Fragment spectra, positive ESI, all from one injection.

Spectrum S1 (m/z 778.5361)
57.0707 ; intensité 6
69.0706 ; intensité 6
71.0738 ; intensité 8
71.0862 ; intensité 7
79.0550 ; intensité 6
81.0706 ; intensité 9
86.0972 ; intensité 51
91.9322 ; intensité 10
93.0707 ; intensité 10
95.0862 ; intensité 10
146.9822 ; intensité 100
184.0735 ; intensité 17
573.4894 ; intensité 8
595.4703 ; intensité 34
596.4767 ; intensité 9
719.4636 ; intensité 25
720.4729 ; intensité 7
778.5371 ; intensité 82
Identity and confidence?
C42H78NNaO8P+; most likely C42H78NO8P as [M+Na]+. No structure assigned. Class: Glycerophospholipids. Estimated probability 0.91. RT 11.9 min.
Fragment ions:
  m/z 778.5371 C42H78NNaO8P+ (precursor)
  m/z 719.4636 C39H69NaO8P+ (C3H9N lost)
  m/z 146.9822 C2H5NaO4P+
  m/z 95.0862 C7H11+
  m/z 93.0707 C7H9+
  m/z 86.0972 C5H12N+
  m/z 81.0706 C6H9+
  m/z 79.0550 C6H7+
  m/z 71.0862 C5H11+
  m/z 69.0706 C5H9+
  m/z 57.0707 C4H9+

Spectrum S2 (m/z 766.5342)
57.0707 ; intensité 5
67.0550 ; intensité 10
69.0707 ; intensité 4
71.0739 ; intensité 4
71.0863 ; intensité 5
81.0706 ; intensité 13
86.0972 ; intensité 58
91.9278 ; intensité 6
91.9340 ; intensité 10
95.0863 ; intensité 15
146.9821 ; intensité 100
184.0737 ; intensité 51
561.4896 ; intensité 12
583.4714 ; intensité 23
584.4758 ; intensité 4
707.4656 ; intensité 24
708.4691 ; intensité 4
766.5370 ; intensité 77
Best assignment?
C41H78NNaO8P+; most likely C41H78NO8P as [M+Na]+. No structure assigned. Class: Glycerophospholipids. Estimated probability 0.98. RT 11.9 min.
Fragment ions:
  m/z 766.5370 C41H78NNaO8P+ (precursor)
  m/z 707.4656 C38H69NaO8P+ (C3H9N lost)
  m/z 146.9821 C2H5NaO4P+
  m/z 95.0863 C7H11+
  m/z 86.0972 C5H12N+
  m/z 81.0706 C6H9+
  m/z 71.0863 C5H11+
  m/z 69.0707 C5H9+
  m/z 67.0550 C5H7+
  m/z 57.0707 C4H9+

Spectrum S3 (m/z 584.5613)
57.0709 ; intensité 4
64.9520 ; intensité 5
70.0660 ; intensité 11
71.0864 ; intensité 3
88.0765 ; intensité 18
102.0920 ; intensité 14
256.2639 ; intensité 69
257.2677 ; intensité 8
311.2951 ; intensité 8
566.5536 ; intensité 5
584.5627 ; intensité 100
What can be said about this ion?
Tentative composition C36H74NO4+. Estimated probability 0.82. RT 12.1 min.
Fragment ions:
  m/z 584.5627 C36H74NO4+ (precursor)
  m/z 566.5536 C36H72NO3+ (H2O lost)
  m/z 311.2951 C20H39O2+
  m/z 256.2639 C16H34NO+
  m/z 71.0864 C5H11+
  m/z 57.0709 C4H9+

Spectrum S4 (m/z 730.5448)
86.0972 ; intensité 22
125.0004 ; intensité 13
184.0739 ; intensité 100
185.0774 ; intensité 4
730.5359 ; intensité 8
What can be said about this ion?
[M+H]+ of PC 32:2, C40H76NO8P; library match, given at the level the spectrum supports. Belongs to phosphatidylcholine. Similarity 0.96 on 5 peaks. RT 12.1 min.
Fragment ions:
  m/z 730.5359 C40H77NO8P+ (precursor)
  m/z 184.0739 C5H15NO4P+
  m/z 125.0004 C2H6O4P+
  m/z 86.0972 C5H12N+

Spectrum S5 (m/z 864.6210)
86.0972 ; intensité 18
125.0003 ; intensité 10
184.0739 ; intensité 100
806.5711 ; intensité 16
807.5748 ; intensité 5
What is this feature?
Unassigned. RT 12.2 min.

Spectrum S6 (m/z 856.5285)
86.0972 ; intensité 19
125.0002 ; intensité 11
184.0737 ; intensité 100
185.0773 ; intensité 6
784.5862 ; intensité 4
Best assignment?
Not annotated. RT 12.3 min.

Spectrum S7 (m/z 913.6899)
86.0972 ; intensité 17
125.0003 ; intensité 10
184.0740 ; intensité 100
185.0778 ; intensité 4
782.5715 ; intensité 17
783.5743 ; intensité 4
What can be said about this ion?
Unassigned. RT 12.4 min.

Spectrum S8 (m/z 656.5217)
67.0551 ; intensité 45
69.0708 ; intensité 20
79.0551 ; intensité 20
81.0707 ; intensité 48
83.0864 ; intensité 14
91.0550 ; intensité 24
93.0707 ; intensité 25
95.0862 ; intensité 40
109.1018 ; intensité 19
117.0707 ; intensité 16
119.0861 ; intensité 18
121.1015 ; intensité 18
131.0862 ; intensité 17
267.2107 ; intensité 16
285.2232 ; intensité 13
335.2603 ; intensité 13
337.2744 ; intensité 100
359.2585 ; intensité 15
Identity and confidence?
Ion formula C41H70NO5+; adduct and structure open. Class: Glycerolipids. Estimated probability 0.96. RT 12.6 min.
Fragment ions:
  m/z 359.2585 C23H35O3+
  m/z 337.2744 C21H37O3+
  m/z 335.2603 C21H35O3+
  m/z 285.2232 C20H29O+
  m/z 267.2107 C20H27+
  m/z 131.0862 C10H11+
  m/z 121.1015 C9H13+
  m/z 119.0861 C9H11+
  m/z 117.0707 C9H9+
  m/z 109.1018 C8H13+
  m/z 95.0862 C7H11+
  m/z 93.0707 C7H9+
  m/z 91.0550 C7H7+
  m/z 83.0864 C6H11+
  m/z 81.0707 C6H9+
  m/z 79.0551 C6H7+
  m/z 69.0708 C5H9+
  m/z 67.0551 C5H7+

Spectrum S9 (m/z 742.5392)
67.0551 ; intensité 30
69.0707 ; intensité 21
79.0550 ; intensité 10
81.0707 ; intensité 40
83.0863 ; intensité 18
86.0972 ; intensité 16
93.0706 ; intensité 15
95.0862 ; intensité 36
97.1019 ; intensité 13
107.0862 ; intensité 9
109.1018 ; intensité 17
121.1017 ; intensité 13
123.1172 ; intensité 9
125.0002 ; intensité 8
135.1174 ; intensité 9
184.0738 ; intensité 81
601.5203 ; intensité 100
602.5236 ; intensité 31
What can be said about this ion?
Ion formula C39H78NNaO8P+; adduct and structure open. Class: Glycerophospholipids. This ion alone may not settle the call. Estimated probability 0.95. RT 12.6 min.
Fragment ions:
  m/z 601.5203 C37H70NaO4+
  m/z 135.1174 C10H15+
  m/z 123.1172 C9H15+
  m/z 121.1017 C9H13+
  m/z 109.1018 C8H13+
  m/z 107.0862 C8H11+
  m/z 97.1019 C7H13+
  m/z 95.0862 C7H11+
  m/z 93.0706 C7H9+
  m/z 86.0972 C5H12N+
  m/z 83.0863 C6H11+
  m/z 81.0707 C6H9+
  m/z 79.0550 C6H7+
  m/z 69.0707 C5H9+
  m/z 67.0551 C5H7+

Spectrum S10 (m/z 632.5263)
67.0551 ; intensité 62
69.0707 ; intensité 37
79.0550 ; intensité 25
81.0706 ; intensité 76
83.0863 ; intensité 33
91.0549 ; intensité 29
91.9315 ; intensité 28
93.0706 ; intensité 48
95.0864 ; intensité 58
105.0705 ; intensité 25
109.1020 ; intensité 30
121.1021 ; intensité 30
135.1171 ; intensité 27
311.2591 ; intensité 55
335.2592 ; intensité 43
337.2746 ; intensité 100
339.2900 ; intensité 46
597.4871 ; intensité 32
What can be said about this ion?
DG 36:5, C39H66O5, [M+NH4]+; diacylglycerol by its class-specific fragments. RT 12.9 min.
Fragment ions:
  m/z 597.4871 C39H65O4+ (H2O + NH3 lost)
  m/z 339.2900 C21H39O3+
  m/z 337.2746 C21H37O3+
  m/z 335.2592 C21H35O3+
  m/z 311.2591 C19H35O3+
  m/z 135.1171 C10H15+
  m/z 121.1021 C9H13+
  m/z 109.1020 C8H13+
  m/z 105.0705 C8H9+
  m/z 95.0864 C7H11+
  m/z 93.0706 C7H9+
  m/z 91.0549 C7H7+
  m/z 83.0863 C6H11+
  m/z 81.0706 C6H9+
  m/z 79.0550 C6H7+
  m/z 69.0707 C5H9+
  m/z 67.0551 C5H7+

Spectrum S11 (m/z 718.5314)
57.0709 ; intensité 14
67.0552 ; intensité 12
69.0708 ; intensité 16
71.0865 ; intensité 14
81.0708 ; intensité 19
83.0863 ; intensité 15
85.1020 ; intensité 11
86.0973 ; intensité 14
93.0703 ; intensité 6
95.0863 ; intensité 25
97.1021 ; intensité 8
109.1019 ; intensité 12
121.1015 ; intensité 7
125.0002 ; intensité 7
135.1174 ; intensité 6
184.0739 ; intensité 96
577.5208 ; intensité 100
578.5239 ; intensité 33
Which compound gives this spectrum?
Ion formula C39H77NO8P+; adduct and structure open. Class: Glycerophospholipids. Estimated probability 0.98. RT 13.0 min.
Fragment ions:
  m/z 577.5208 C37H69O4+
  m/z 184.0739 C5H15NO4P+
  m/z 135.1174 C10H15+
  m/z 125.0002 C2H6O4P+
  m/z 121.1015 C9H13+
  m/z 109.1019 C8H13+
  m/z 97.1021 C7H13+
  m/z 95.0863 C7H11+
  m/z 93.0703 C7H9+
  m/z 86.0973 C5H12N+
  m/z 85.1020 C6H13+
  m/z 83.0863 C6H11+
  m/z 81.0708 C6H9+
  m/z 71.0865 C5H11+
  m/z 69.0708 C5H9+
  m/z 67.0552 C5H7+
  m/z 57.0709 C4H9+

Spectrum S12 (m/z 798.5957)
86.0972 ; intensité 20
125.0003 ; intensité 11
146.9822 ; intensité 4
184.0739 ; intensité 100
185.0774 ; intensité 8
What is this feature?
Tentative composition C45H85NO8P+. RT 13.0 min.
Fragment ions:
  m/z 184.0739 C5H15NO4P+
  m/z 125.0003 C2H6O4P+
  m/z 86.0972 C5H12N+

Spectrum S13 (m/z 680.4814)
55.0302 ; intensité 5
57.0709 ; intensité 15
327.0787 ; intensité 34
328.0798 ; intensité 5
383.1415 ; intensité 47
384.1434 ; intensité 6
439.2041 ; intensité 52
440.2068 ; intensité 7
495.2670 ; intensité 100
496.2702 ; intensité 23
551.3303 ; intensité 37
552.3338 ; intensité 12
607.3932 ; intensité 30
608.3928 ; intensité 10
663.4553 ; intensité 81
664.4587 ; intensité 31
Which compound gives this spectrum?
Ion formula C42H67NO4P+; adduct and structure open. Class: Organic phosphoric acids and derivatives. Estimated probability 0.94. RT 13.2 min.
Fragment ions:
  m/z 663.4553 C42H64O4P+ (NH3 lost)
  m/z 608.3928 C37H55NO4P+ (C5H12 lost)
  m/z 607.3932 C38H56O4P+ (C4H11N lost)
  m/z 551.3303 C34H48O4P+
  m/z 495.2670 C30H40O4P+
  m/z 439.2041 C26H32O4P+
  m/z 383.1415 C22H24O4P+
  m/z 327.0787 C18H16O4P+
  m/z 57.0709 C4H9+

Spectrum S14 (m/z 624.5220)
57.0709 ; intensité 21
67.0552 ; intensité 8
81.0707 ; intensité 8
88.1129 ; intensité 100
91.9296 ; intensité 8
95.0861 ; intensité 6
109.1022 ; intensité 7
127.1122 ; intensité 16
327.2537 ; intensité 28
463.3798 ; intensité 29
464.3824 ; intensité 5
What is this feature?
Ion formula C37H70NO6+; adduct and structure open. Class: Glycerolipids. Estimated probability 0.99. RT 13.2 min.
Fragment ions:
  m/z 463.3798 C29H51O4+
  m/z 327.2537 C19H35O4+
  m/z 127.1122 C8H15O+
  m/z 109.1022 C8H13+
  m/z 95.0861 C7H11+
  m/z 81.0707 C6H9+
  m/z 67.0552 C5H7+
  m/z 57.0709 C4H9+

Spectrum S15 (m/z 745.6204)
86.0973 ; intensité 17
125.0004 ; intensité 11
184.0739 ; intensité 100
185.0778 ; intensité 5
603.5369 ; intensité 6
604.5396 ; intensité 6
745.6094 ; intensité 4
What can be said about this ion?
SM 37:1;O2, C42H85N2O6P, [M+H]+; sphingomyelin by its class-specific fragments. RT 13.2 min.
Fragment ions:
  m/z 184.0739 C5H15NO4P+
  m/z 125.0004 C2H6O4P+
  m/z 86.0973 C5H12N+

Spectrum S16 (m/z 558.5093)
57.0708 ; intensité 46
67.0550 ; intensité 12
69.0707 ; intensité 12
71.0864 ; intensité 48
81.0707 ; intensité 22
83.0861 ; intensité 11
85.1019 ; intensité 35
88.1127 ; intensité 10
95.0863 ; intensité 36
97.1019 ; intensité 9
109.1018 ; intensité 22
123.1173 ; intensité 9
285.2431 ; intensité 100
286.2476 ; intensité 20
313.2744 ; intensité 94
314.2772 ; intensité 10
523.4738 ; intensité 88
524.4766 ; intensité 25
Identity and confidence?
DG 14:0_16:0, C33H64O5, [M+NH4]+; diacylglycerol by its class-specific fragments. RT 13.4 min.
Fragment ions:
  m/z 523.4738 C33H63O4+ (H2O + NH3 lost)
  m/z 313.2744 C19H37O3+
  m/z 285.2431 C17H33O3+
  m/z 123.1173 C9H15+
  m/z 109.1018 C8H13+
  m/z 97.1019 C7H13+
  m/z 95.0863 C7H11+
  m/z 88.1127 C5H14N+
  m/z 85.1019 C6H13+
  m/z 83.0861 C6H11+
  m/z 81.0707 C6H9+
  m/z 71.0864 C5H11+
  m/z 69.0707 C5H9+
  m/z 67.0550 C5H7+
  m/z 57.0708 C4H9+

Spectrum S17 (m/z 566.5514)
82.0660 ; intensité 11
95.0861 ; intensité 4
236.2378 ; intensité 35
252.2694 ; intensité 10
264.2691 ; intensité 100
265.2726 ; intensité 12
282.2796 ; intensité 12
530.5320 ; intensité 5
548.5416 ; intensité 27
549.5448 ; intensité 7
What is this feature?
ceramide; Cer 36:1;O2; C36H71NO3; [M+H]+. Only the total of carbons and double bonds is known. RT 13.6 min.
Fragment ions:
  m/z 548.5416 C36H70NO2+ (H2O lost)
  m/z 530.5320 C36H68NO+ (2 H2O lost)
  m/z 282.2796 C18H36NO+
  m/z 264.2691 C18H34N+
  m/z 252.2694 C17H34N+
  m/z 236.2378 C16H30N+
  m/z 95.0861 C7H11+
  m/z 82.0660 C5H8N+

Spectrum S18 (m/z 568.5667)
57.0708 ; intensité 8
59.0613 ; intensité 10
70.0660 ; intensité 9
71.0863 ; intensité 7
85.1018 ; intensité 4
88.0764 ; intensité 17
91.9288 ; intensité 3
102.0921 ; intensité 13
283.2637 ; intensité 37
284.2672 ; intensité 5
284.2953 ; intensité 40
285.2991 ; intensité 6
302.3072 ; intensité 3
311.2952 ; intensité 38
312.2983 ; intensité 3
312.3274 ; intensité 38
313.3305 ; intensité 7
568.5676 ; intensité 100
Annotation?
Ion formula C36H74NO3+; adduct and structure open. Estimated probability 0.99. RT 13.7 min.
Fragment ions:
  m/z 568.5676 C36H74NO3+ (precursor)
  m/z 312.3274 C20H42NO+
  m/z 311.2952 C20H39O2+
  m/z 302.3072 C18H40NO2+
  m/z 284.2953 C18H38NO+
  m/z 283.2637 C18H35O2+
  m/z 85.1018 C6H13+
  m/z 71.0863 C5H11+
  m/z 57.0708 C4H9+

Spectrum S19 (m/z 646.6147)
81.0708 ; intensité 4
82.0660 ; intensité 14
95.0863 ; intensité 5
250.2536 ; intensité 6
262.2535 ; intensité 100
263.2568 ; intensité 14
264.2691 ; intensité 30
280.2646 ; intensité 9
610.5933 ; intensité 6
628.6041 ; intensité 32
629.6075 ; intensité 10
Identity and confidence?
C42H80NO3+; most likely C42H79NO3 as [M+H]+. No structure assigned. Class: Sphingolipids. Estimated probability 0.96. RT 14.1 min.
Fragment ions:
  m/z 628.6041 C42H78NO2+ (H2O lost)
  m/z 610.5933 C42H76NO+ (2 H2O lost)
  m/z 280.2646 C18H34NO+
  m/z 264.2691 C18H34N+
  m/z 262.2535 C18H32N+
  m/z 250.2536 C17H32N+
  m/z 95.0863 C7H11+
  m/z 82.0660 C5H8N+
  m/z 81.0708 C6H9+

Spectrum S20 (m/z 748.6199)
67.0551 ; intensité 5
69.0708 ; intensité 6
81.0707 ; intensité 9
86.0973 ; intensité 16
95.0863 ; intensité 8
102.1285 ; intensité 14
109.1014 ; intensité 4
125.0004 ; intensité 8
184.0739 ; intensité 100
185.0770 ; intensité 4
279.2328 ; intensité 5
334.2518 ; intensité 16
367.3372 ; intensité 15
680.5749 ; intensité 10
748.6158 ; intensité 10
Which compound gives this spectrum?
ether phosphatidylcholine; PC O-34:0; C42H86NO7P; [M+H]+. Only the total of carbons and double bonds is known. RT 14.1 min.
Fragment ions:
  m/z 680.5749 C41H79NO4P+ (CH8O3 lost)
  m/z 367.3372 C27H43+
  m/z 334.2518 C17H37NO3P+
  m/z 279.2328 C18H31O2+
  m/z 184.0739 C5H15NO4P+
  m/z 125.0004 C2H6O4P+
  m/z 109.1014 C8H13+
  m/z 102.1285 C6H16N+
  m/z 95.0863 C7H11+
  m/z 86.0973 C5H12N+
  m/z 81.0707 C6H9+
  m/z 69.0708 C5H9+
  m/z 67.0551 C5H7+

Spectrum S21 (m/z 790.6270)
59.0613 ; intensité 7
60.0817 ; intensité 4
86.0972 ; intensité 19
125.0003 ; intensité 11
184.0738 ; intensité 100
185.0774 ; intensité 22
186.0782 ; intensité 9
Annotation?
Ion formula C44H89NO8P+; adduct and structure open. Class: Glycerophospholipids. Estimated probability 1.00. RT 14.2 min.
Fragment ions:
  m/z 184.0738 C5H15NO4P+
  m/z 125.0003 C2H6O4P+
  m/z 86.0972 C5H12N+
  m/z 60.0817 C3H10N+

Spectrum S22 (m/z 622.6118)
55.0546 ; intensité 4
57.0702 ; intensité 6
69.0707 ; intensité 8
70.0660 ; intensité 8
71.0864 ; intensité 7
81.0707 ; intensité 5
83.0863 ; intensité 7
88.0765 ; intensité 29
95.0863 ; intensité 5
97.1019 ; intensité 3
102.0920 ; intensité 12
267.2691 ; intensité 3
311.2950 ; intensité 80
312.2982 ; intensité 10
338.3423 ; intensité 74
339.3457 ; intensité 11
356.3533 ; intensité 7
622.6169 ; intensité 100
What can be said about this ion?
Ion formula C40H80NO3+; adduct and structure open. Class: Fatty Acyls. Estimated probability 1.00. RT 14.5 min.
Fragment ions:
  m/z 622.6169 C40H80NO3+ (precursor)
  m/z 356.3533 C22H46NO2+
  m/z 338.3423 C22H44NO+
  m/z 311.2950 C20H39O2+
  m/z 267.2691 C18H35O+
  m/z 102.0920 C5H12NO+
  m/z 97.1019 C7H13+
  m/z 95.0863 C7H11+
  m/z 88.0765 C4H10NO+
  m/z 83.0863 C6H11+
  m/z 81.0707 C6H9+
  m/z 71.0864 C5H11+
  m/z 70.0660 C4H8N+
  m/z 69.0707 C5H9+
  m/z 57.0702 C4H9+
  m/z 55.0546 C4H7+

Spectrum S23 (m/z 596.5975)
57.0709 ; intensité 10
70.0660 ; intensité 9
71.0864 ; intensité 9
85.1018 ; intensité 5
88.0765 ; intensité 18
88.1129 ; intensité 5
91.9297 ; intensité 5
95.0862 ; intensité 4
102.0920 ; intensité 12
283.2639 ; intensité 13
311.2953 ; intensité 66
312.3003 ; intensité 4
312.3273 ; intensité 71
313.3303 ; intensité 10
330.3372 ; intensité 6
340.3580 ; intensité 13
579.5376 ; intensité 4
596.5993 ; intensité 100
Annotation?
Ion formula C38H78NO3+; adduct and structure open. Class: Fatty Acyls. Estimated probability 1.00. RT 14.5 min.
Fragment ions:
  m/z 596.5993 C38H78NO3+ (precursor)
  m/z 340.3580 C22H46NO+
  m/z 330.3372 C20H44NO2+
  m/z 312.3273 C20H42NO+
  m/z 311.2953 C20H39O2+
  m/z 283.2639 C18H35O2+
  m/z 95.0862 C7H11+
  m/z 85.1018 C6H13+
  m/z 71.0864 C5H11+
  m/z 57.0709 C4H9+

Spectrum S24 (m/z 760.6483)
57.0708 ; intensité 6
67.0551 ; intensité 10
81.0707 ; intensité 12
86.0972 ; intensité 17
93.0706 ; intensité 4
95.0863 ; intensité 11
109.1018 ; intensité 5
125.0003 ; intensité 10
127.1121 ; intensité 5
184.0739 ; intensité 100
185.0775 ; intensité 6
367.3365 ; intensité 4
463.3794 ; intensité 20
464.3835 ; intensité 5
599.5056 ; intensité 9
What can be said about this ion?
Precursor ion composition C47H86NO6+; no structure assigned. RT 14.7 min.
Fragment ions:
  m/z 599.5056 C39H67O4+
  m/z 463.3794 C29H51O4+
  m/z 367.3365 C27H43+
  m/z 127.1121 C8H15O+
  m/z 109.1018 C8H13+
  m/z 95.0863 C7H11+
  m/z 93.0706 C7H9+
  m/z 86.0972 C5H12N+
  m/z 81.0707 C6H9+
  m/z 67.0551 C5H7+
  m/z 57.0708 C4H9+

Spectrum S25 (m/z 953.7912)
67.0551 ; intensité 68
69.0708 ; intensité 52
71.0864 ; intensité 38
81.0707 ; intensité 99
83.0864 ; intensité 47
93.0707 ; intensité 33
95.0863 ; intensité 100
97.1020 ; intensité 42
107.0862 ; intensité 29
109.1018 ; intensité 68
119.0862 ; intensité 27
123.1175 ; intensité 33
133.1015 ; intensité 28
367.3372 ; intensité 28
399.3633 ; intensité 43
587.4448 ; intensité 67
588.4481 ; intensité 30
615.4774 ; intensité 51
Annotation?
Ion formula C59H105N2O7+; adduct and structure open. This ion alone may not settle the call. Estimated probability 0.90. RT 14.8 min.
Fragment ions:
  m/z 615.4774 C37H63N2O5+
  m/z 587.4448 C35H59N2O5+
  m/z 133.1015 C10H13+
  m/z 123.1175 C9H15+
  m/z 119.0862 C9H11+
  m/z 109.1018 C8H13+
  m/z 107.0862 C8H11+
  m/z 97.1020 C7H13+
  m/z 95.0863 C7H11+
  m/z 93.0707 C7H9+
  m/z 83.0864 C6H11+
  m/z 81.0707 C6H9+
  m/z 71.0864 C5H11+
  m/z 69.0708 C5H9+
  m/z 67.0551 C5H7+

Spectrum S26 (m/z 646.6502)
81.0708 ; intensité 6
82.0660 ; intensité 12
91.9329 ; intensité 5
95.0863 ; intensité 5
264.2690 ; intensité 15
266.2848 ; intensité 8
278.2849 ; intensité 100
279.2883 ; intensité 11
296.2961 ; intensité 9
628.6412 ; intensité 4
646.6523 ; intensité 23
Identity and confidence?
C43H84NO2+; most likely C43H85NO3 as [M+H-H2O]+. No structure assigned. Class: Sphingolipids. Estimated probability 0.98. RT 15.2 min.
Fragment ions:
  m/z 646.6523 C43H84NO2+ (precursor)
  m/z 628.6412 C43H82NO+ (H2O lost)
  m/z 296.2961 C19H38NO+
  m/z 278.2849 C19H36N+
  m/z 266.2848 C18H36N+
  m/z 264.2690 C18H34N+
  m/z 95.0863 C7H11+
  m/z 82.0660 C5H8N+
  m/z 81.0708 C6H9+

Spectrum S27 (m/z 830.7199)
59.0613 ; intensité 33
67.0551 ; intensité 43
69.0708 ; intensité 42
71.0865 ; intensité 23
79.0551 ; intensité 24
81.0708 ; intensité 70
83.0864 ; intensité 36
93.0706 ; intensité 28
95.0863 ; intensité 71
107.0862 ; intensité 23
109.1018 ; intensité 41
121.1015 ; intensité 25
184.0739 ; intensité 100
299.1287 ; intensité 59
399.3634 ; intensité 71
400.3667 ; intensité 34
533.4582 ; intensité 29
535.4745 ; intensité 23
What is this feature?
The ion is best explained as C52H96NO6+. RT 15.7 min.
Fragment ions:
  m/z 535.4745 C34H63O4+
  m/z 533.4582 C34H61O4+
  m/z 399.3634 C28H47O+
  m/z 299.1287 C18H19O4+
  m/z 121.1015 C9H13+
  m/z 109.1018 C8H13+
  m/z 107.0862 C8H11+
  m/z 95.0863 C7H11+
  m/z 93.0706 C7H9+
  m/z 83.0864 C6H11+
  m/z 81.0708 C6H9+
  m/z 79.0551 C6H7+
  m/z 71.0865 C5H11+
  m/z 69.0708 C5H9+
  m/z 67.0551 C5H7+

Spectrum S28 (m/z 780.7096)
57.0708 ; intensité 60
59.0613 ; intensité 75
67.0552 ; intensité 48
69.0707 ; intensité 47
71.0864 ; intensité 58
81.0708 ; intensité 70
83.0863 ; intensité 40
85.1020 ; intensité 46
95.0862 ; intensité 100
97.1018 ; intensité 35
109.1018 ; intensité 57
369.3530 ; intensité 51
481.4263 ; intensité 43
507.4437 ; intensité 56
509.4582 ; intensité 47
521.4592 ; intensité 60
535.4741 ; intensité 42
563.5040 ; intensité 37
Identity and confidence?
Ion formula C48H94NO6+; adduct and structure open. Class: Glycerolipids. Estimated probability 1.00. RT 15.9 min.
Fragment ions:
  m/z 563.5040 C36H67O4+
  m/z 535.4741 C34H63O4+
  m/z 521.4592 C33H61O4+
  m/z 509.4582 C32H61O4+
  m/z 507.4437 C32H59O4+
  m/z 481.4263 C30H57O4+
  m/z 369.3530 C27H45+
  m/z 109.1018 C8H13+
  m/z 97.1018 C7H13+
  m/z 95.0862 C7H11+
  m/z 85.1020 C6H13+
  m/z 83.0863 C6H11+
  m/z 81.0708 C6H9+
  m/z 71.0864 C5H11+
  m/z 69.0707 C5H9+
  m/z 67.0552 C5H7+
  m/z 57.0708 C4H9+

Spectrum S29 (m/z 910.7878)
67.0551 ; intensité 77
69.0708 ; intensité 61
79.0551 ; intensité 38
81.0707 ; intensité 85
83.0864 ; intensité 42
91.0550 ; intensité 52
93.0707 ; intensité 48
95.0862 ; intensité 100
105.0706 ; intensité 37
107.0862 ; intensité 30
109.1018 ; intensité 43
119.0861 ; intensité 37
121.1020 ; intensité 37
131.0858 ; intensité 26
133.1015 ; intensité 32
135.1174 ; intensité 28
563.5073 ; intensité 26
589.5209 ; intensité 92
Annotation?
Ion formula C58H104NO6+; adduct and structure open. Class: Glycerolipids. Estimated probability 0.95. RT 16.2 min.
Fragment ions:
  m/z 589.5209 C38H69O4+
  m/z 563.5073 C36H67O4+
  m/z 135.1174 C10H15+
  m/z 133.1015 C10H13+
  m/z 131.0858 C10H11+
  m/z 121.1020 C9H13+
  m/z 119.0861 C9H11+
  m/z 109.1018 C8H13+
  m/z 107.0862 C8H11+
  m/z 105.0706 C8H9+
  m/z 95.0862 C7H11+
  m/z 93.0707 C7H9+
  m/z 91.0550 C7H7+
  m/z 83.0864 C6H11+
  m/z 81.0707 C6H9+
  m/z 79.0551 C6H7+
  m/z 69.0708 C5H9+
  m/z 67.0551 C5H7+

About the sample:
Species: Homo sapiens
Mass spectrometer: Q-Exactive
Preparation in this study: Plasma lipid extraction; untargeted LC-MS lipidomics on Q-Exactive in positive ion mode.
Method: positive mode LC-MS, Q-Exactive
Clinical group: early-stage lung cancer
Material: plasma
Data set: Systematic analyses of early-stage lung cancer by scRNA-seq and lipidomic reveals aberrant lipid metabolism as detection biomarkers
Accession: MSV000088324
